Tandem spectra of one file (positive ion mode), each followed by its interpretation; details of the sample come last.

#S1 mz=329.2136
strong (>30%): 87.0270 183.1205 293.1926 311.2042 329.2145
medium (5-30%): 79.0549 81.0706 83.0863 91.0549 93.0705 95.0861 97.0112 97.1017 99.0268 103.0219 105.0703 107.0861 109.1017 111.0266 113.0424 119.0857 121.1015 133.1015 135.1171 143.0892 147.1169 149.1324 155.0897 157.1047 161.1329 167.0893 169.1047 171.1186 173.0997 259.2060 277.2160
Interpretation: Composition C18H33O3S+; not identified further. Observed at 514 s.
Assigned peaks: 79.0549: C6H7+ | 81.0706: C6H9+ | 83.0863: C6H11+ | 87.0270: C4H7S+ | 91.0549: C7H7+ | 93.0705: C7H9+ | 95.0861: C7H11+ | 97.0112: C5H5S+ | 97.1017: C7H13+ | 99.0268: C5H7S+ | 103.0219: C4H7OS+ | 105.0703: C8H9+ | 107.0861: C8H11+ | 109.1017: C8H13+ | 111.0266: C6H7S+ | 113.0424: C6H9S+ | 119.0857: C9H11+ | 121.1015: C9H13+ | 133.1015: C10H13+ | 135.1171: C10H15+ | 143.0892: C8H15S+ | 147.1169: C11H15+ | 149.1324: C11H17+ | 155.0897: C9H15S+ | 157.1047: C9H17S+ | 161.1329: C12H17+ | 167.0893: C10H15S+ | 169.1047: C10H17S+ | 173.0997: C9H17OS+ | 183.1205: C11H19S+ | 259.2060: C18H27O+ | 277.2160: C18H29O2+ | 311.2042: C18H31O2S+ | 329.2145: C18H33O3S+ (precursor)

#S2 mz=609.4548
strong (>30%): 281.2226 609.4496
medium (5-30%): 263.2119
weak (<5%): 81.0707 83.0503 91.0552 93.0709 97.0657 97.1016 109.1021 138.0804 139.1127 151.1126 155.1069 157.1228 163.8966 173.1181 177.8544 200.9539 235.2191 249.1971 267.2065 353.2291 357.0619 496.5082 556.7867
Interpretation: Unknown. Observed at 524 s.

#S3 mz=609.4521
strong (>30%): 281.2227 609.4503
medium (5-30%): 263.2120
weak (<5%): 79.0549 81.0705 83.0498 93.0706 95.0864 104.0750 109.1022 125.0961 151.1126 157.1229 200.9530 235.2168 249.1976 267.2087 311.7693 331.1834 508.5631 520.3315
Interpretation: Unknown. Observed at 524 s.

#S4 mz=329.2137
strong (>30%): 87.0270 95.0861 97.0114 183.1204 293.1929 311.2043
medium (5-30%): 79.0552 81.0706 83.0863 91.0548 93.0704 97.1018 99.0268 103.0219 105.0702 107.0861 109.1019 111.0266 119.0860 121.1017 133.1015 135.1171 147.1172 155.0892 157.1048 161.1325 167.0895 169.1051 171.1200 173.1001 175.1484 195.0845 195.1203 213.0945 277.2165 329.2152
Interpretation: Composition C18H33O3S+; not identified further. Observed at 540 s.
Assigned peaks: 79.0552: C6H7+ | 81.0706: C6H9+ | 83.0863: C6H11+ | 87.0270: C4H7S+ | 91.0548: C7H7+ | 93.0704: C7H9+ | 95.0861: C7H11+ | 97.0114: C5H5S+ | 97.1018: C7H13+ | 99.0268: C5H7S+ | 103.0219: C4H7OS+ | 105.0702: C8H9+ | 107.0861: C8H11+ | 109.1019: C8H13+ | 111.0266: C6H7S+ | 119.0860: C9H11+ | 121.1017: C9H13+ | 133.1015: C10H13+ | 135.1171: C10H15+ | 147.1172: C11H15+ | 155.0892: C9H15S+ | 157.1048: C9H17S+ | 161.1325: C12H17+ | 167.0895: C10H15S+ | 169.1051: C10H17S+ | 171.1200: C10H19S+ | 173.1001: C9H17OS+ | 175.1484: C13H19+ | 183.1204: C11H19S+ | 195.1203: C12H19S+ | 213.0945: C11H17O2S+ | 277.2165: C18H29O2+ | 293.1929: C18H29OS+ | 311.2043: C18H31O2S+ | 329.2152: C18H33O3S+ (precursor)

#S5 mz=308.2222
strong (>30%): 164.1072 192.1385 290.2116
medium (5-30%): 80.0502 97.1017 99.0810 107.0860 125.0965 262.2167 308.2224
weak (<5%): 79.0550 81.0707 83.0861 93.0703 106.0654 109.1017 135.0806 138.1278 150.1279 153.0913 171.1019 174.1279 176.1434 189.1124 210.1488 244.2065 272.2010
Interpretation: Ion C18H30NO3+, likely [M+H]+ of C18H29NO3; structure open. Observed at 558 s.
Ranked candidates for C18H29NO3 [M+H]+: CCCCCc1ccc(C(=O)CCCCCCCC(=O)O)[nH]1 (in silico): 18% | other: 82%
Assigned peaks: 79.0550: C6H7+ | 80.0502: C5H6N+ | 97.1017: C7H13+ | 99.0810: C6H11O+ | 107.0860: C8H11+ | 125.0965: C8H13O+ | 135.0806: C9H11O+ | 138.1278: C9H16N+ | 164.1072: C10H14NO+ | 192.1385: C12H18NO+ | 262.2167: C17H28NO+ | 290.2116: C18H28NO2+ | 308.2224: C18H30NO3+ (precursor)

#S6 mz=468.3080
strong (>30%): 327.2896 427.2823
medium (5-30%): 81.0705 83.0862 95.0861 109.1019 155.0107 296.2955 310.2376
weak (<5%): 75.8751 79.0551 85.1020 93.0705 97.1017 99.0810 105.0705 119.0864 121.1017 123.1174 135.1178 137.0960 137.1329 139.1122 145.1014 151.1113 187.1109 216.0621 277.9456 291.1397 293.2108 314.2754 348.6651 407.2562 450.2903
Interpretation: Composition C22H47NO7P+; not identified further. Observed at 571 s.
Assigned peaks: 81.0705: C6H9+ | 83.0862: C6H11+ | 95.0861: C7H11+ | 97.1017: C7H13+ | 109.1019: C8H13+ | 155.0107: C3H8O5P+ | 296.2955: C19H38NO+ | 327.2896: C20H39O3+ | 407.2562: C20H40O6P+ | 427.2823: C20H44O7P+

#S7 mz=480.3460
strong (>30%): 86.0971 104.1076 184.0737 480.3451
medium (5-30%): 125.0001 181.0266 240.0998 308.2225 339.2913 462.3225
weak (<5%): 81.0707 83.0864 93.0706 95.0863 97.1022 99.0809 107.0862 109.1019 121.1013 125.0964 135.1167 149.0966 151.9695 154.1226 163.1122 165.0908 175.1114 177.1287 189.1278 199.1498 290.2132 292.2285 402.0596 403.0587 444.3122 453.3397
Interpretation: Ion C24H51NO6P+, likely [M+H]+ of C24H50NO6P; structure open. Observed at 572 s.
Assigned peaks: 81.0707: C6H9+ | 86.0971: C5H12N+ | 104.1076: C5H14NO+ | 125.0001: C2H6O4P+ | 181.0266: C5H10O5P+ | 184.0737: C5H15NO4P+ | 240.0998: C8H19NO5P+ | 339.2913: C21H39O3+ | 480.3451: C24H51NO6P+ (precursor)

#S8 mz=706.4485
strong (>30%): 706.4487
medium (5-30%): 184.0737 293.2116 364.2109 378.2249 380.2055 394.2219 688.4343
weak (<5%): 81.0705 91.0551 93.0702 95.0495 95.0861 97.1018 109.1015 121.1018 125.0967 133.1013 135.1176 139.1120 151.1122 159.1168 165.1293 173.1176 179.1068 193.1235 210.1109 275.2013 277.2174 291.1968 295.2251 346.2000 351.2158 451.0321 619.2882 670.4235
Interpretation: Best formula C39H56FN7O4 as [M+H]+; not identified further. Observed at 578 s.
Assigned peaks: 81.0705: C6H9+ | 93.0702: C7H9+ | 95.0495: C6H7O+ | 95.0861: C7H11+ | 97.1018: C7H13+ | 109.1015: C8H13+ | 125.0967: C8H13O+ | 133.1013: C10H13+ | 139.1120: C9H15O+ | 151.1122: C10H15O+ | 159.1168: C12H15+ | 165.1293: C8H18FO2+ | 173.1176: C9H17O3+ | 184.0737: C4H11FN3O4+ | 394.2219: C17H28N7O4+ | 688.4343: C39H55FN7O3+ | 706.4487: C39H57FN7O4+ (precursor)

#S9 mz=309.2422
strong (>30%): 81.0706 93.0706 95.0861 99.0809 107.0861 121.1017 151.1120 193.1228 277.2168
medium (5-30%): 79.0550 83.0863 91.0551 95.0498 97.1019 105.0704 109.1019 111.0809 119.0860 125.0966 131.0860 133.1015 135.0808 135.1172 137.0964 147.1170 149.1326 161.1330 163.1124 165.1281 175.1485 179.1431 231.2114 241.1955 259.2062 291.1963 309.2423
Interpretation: Composition C19H33O3+; not identified further. Likely class: Fatty Acyls. Observed at 580 s.
Assigned peaks: 79.0550: C6H7+ | 81.0706: C6H9+ | 83.0863: C6H11+ | 91.0551: C7H7+ | 93.0706: C7H9+ | 95.0498: C6H7O+ | 95.0861: C7H11+ | 97.1019: C7H13+ | 99.0809: C6H11O+ | 105.0704: C8H9+ | 107.0861: C8H11+ | 109.1019: C8H13+ | 111.0809: C7H11O+ | 119.0860: C9H11+ | 121.1017: C9H13+ | 125.0966: C8H13O+ | 131.0860: C10H11+ | 133.1015: C10H13+ | 135.0808: C9H11O+ | 135.1172: C10H15+ | 137.0964: C9H13O+ | 147.1170: C11H15+ | 149.1326: C11H17+ | 151.1120: C10H15O+ | 161.1330: C12H17+ | 163.1124: C11H15O+ | 165.1281: C11H17O+ | 175.1485: C13H19+ | 179.1431: C12H19O+ | 193.1228: C12H17O2+ | 231.2114: C17H27+ | 241.1955: C18H25+ | 259.2062: C18H27O+ | 277.2168: C18H29O2+ | 309.2423: C19H33O3+ (precursor)

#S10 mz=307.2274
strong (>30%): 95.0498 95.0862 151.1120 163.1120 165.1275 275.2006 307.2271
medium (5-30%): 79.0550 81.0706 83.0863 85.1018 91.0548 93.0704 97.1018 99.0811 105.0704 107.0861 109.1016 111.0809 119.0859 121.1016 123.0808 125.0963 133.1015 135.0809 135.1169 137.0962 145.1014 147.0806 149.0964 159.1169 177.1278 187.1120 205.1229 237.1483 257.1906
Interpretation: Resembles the [M+H-H2O]+ spectrum of FA 18:3;O2 (m/z 293.2111); the precursor differs by +CH2. (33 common, 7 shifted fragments) That gives C19H31O3+. Reads as one more CH2 (methylated form or homolog). The link is tentative. Observed at 594 s.
Assigned peaks: 79.0550: C6H7+ | 81.0706: C6H9+ | 83.0863: C6H11+ | 85.1018: C6H13+ | 91.0548: C7H7+ | 93.0704: C7H9+ | 95.0498: C6H7O+ | 95.0862: C7H11+ | 97.1018: C7H13+ | 99.0811: C6H11O+ | 105.0704: C8H9+ | 107.0861: C8H11+ | 109.1016: C8H13+ | 111.0809: C7H11O+ | 119.0859: C9H11+ | 121.1016: C9H13+ | 123.0808: C8H11O+ | 125.0963: C8H13O+ | 133.1015: C10H13+ | 135.0809: C9H11O+ | 135.1169: C10H15+ | 137.0962: C9H13O+ | 145.1014: C11H13+ | 147.0806: C10H11O+ | 149.0964: C10H13O+ | 151.1120: C10H15O+ | 159.1169: C12H15+ | 163.1120: C11H15O+ | 165.1275: C11H17O+ | 177.1278: C12H17O+ | 205.1229: C13H17O2+ | 237.1483: C14H21O3+ | 275.2006: C18H27O2+ | 307.2271: C19H31O3+ (precursor)

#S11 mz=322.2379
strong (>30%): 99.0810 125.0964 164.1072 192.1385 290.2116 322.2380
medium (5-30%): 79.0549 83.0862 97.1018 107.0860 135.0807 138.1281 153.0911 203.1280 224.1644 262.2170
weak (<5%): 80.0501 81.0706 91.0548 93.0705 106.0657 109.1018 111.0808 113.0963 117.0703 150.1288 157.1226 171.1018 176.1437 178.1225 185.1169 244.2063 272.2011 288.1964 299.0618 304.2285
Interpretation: Ion C19H32NO3+, likely [M+H]+ of C19H31NO3; structure open. Observed at 598 s.
Assigned peaks: 79.0549: C6H7+ | 83.0862: C6H11+ | 93.0705: C7H9+ | 97.1018: C7H13+ | 99.0810: C6H11O+ | 107.0860: C8H11+ | 109.1018: C8H13+ | 125.0964: C8H13O+ | 135.0807: C9H11O+ | 138.1281: C9H16N+ | 153.0911: C9H13O2+ | 164.1072: C10H14NO+ | 192.1385: C12H18NO+ | 224.1644: C13H22NO2+ | 262.2170: C17H28NO+ | 290.2116: C18H28NO2+ | 322.2380: C19H32NO3+ (precursor)

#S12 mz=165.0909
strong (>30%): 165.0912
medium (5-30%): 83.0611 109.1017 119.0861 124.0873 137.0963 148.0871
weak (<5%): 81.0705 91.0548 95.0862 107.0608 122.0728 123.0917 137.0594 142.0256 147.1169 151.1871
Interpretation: Composition C10H13O2+; not identified further. May be an in-source fragment. Observed at 602 s.
Assigned peaks: 81.0705: C6H9+ | 91.0548: C7H7+ | 95.0862: C7H11+ | 109.1017: C8H13+ | 119.0861: C9H11+ | 122.0728: C8H10O+• | 137.0963: C9H13O+ | 165.0912: C10H13O2+ (precursor)

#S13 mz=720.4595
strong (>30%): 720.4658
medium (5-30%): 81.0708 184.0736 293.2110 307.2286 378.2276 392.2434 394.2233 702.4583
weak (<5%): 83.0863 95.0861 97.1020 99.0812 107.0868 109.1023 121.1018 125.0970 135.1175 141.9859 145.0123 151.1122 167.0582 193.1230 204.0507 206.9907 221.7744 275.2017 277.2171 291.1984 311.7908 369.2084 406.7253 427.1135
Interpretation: PC 32:7, C40H66NO8P, [M+H]+; phosphatidylcholine by its class-specific fragments. Observed at 604 s.
Assigned peaks: 81.0708: C6H9+ | 83.0863: C6H11+ | 95.0861: C7H11+ | 97.1020: C7H13+ | 99.0812: C6H11O+ | 107.0868: C8H11+ | 109.1023: C8H13+ | 121.1018: C9H13+ | 125.0970: C8H13O+ | 135.1175: C10H15+ | 151.1122: C10H15O+ | 167.0582: C8H9NO3+• | 184.0736: C5H15NO4P+ | 193.1230: C12H17O2+ | 275.2017: C18H27O2+ | 277.2171: C18H29O2+ | 293.2110: C18H29O3+ | 307.2286: C19H31O3+ | 369.2084: C23H29O4+ | 378.2276: C21H32NO5+ | 392.2434: C22H34NO5+ | 720.4658: C40H67NO8P+ (precursor)

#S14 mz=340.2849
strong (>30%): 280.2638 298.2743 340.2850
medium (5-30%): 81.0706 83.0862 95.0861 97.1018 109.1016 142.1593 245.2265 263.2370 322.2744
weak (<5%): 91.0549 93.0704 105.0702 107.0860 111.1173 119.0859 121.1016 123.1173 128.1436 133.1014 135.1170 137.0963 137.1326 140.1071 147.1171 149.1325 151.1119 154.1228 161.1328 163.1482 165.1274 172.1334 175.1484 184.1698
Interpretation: Composition C20H38NO3+; not identified further. Observed at 607 s.
Assigned peaks: 81.0706: C6H9+ | 83.0862: C6H11+ | 95.0861: C7H11+ | 97.1018: C7H13+ | 109.1016: C8H13+ | 111.1173: C8H15+ | 128.1436: C8H18N+ | 133.1014: C10H13+ | 142.1593: C9H20N+ | 147.1171: C11H15+ | 154.1228: C9H16NO+ | 172.1334: C9H18NO2+ | 245.2265: C18H29+ | 263.2370: C18H31O+ | 280.2638: C18H34NO+ | 298.2743: C18H36NO2+ | 322.2744: C20H36NO2+ | 340.2850: C20H38NO3+ (precursor)

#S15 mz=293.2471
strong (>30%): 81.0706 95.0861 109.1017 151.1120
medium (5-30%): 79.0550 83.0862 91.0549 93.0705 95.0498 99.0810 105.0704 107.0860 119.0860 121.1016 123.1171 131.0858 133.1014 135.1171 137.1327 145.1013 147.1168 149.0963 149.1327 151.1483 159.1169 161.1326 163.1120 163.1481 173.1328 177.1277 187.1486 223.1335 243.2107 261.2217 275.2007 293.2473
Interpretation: Ion C19H33O2+, likely [M+H]+ of C19H32O2; structure open. Observed at 607 s.
Assigned peaks: 79.0550: C6H7+ | 81.0706: C6H9+ | 83.0862: C6H11+ | 91.0549: C7H7+ | 93.0705: C7H9+ | 95.0498: C6H7O+ | 95.0861: C7H11+ | 99.0810: C6H11O+ | 105.0704: C8H9+ | 107.0860: C8H11+ | 109.1017: C8H13+ | 119.0860: C9H11+ | 121.1016: C9H13+ | 123.1171: C9H15+ | 131.0858: C10H11+ | 133.1014: C10H13+ | 135.1171: C10H15+ | 137.1327: C10H17+ | 145.1013: C11H13+ | 147.1168: C11H15+ | 149.0963: C10H13O+ | 149.1327: C11H17+ | 151.1120: C10H15O+ | 151.1483: C11H19+ | 159.1169: C12H15+ | 161.1326: C12H17+ | 163.1120: C11H15O+ | 163.1481: C12H19+ | 177.1277: C12H17O+ | 243.2107: C18H27+ | 261.2217: C18H29O+ | 293.2473: C19H33O2+ (precursor)

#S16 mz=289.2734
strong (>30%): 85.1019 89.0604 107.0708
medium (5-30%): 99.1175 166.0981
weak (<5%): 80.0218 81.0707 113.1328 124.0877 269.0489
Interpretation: Ion C17H37O3+, likely [M+H]+ of C17H36O3; structure open. Observed at 609 s.
Assigned peaks: 85.1019: C6H13+ | 99.1175: C7H15+ | 107.0708: C4H11O3+ | 113.1328: C8H17+

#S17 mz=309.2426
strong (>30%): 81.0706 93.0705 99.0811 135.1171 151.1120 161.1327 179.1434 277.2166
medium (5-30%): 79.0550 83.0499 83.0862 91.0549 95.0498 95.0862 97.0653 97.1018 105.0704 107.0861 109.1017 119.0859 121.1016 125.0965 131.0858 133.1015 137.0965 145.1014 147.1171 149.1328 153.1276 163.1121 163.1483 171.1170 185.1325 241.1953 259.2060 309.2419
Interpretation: Composition C19H33O3+; not identified further. Observed at 613 s.
Assigned peaks: 79.0550: C6H7+ | 81.0706: C6H9+ | 83.0499: C5H7O+ | 83.0862: C6H11+ | 91.0549: C7H7+ | 93.0705: C7H9+ | 95.0498: C6H7O+ | 95.0862: C7H11+ | 97.0653: C6H9O+ | 97.1018: C7H13+ | 99.0811: C6H11O+ | 105.0704: C8H9+ | 107.0861: C8H11+ | 109.1017: C8H13+ | 119.0859: C9H11+ | 121.1016: C9H13+ | 125.0965: C8H13O+ | 131.0858: C10H11+ | 133.1015: C10H13+ | 135.1171: C10H15+ | 137.0965: C9H13O+ | 145.1014: C11H13+ | 147.1171: C11H15+ | 149.1328: C11H17+ | 151.1120: C10H15O+ | 153.1276: C10H17O+ | 161.1327: C12H17+ | 163.1121: C11H15O+ | 163.1483: C12H19+ | 179.1434: C12H19O+ | 241.1953: C18H25+ | 259.2060: C18H27O+ | 277.2166: C18H29O2+ | 309.2419: C19H33O3+ (precursor)

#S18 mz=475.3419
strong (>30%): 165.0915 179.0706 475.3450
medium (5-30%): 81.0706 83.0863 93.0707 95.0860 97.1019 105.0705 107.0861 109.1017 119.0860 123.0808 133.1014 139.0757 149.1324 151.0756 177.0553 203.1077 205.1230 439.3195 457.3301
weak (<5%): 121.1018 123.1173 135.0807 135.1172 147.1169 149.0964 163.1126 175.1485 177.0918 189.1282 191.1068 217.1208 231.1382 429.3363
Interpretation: Tentative composition C29H47O5+. This ion alone may not settle the call. Observed at 614 s.
Assigned peaks: 81.0706: C6H9+ | 83.0863: C6H11+ | 93.0707: C7H9+ | 95.0860: C7H11+ | 97.1019: C7H13+ | 105.0705: C8H9+ | 107.0861: C8H11+ | 109.1017: C8H13+ | 119.0860: C9H11+ | 121.1018: C9H13+ | 123.0808: C8H11O+ | 123.1173: C9H15+ | 133.1014: C10H13+ | 135.0807: C9H11O+ | 135.1172: C10H15+ | 139.0757: C8H11O2+ | 147.1169: C11H15+ | 149.0964: C10H13O+ | 149.1324: C11H17+ | 151.0756: C9H11O2+ | 165.0915: C10H13O2+ | 177.0553: C10H9O3+ | 177.0918: C11H13O2+ | 179.0706: C10H11O3+ | 191.1068: C12H15O2+ | 203.1077: C13H15O2+ | 205.1230: C13H17O2+ | 231.1382: C15H19O2+ | 475.3450: C29H47O5+ (precursor)

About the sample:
Organism or sample type: Mus musculus
MS platform: Q Exactive
Run details: health: healthy; method: C18 reverse phase, positive ESI, Q Exactive; material: feces; extract: methanol-water (4:1)
Project: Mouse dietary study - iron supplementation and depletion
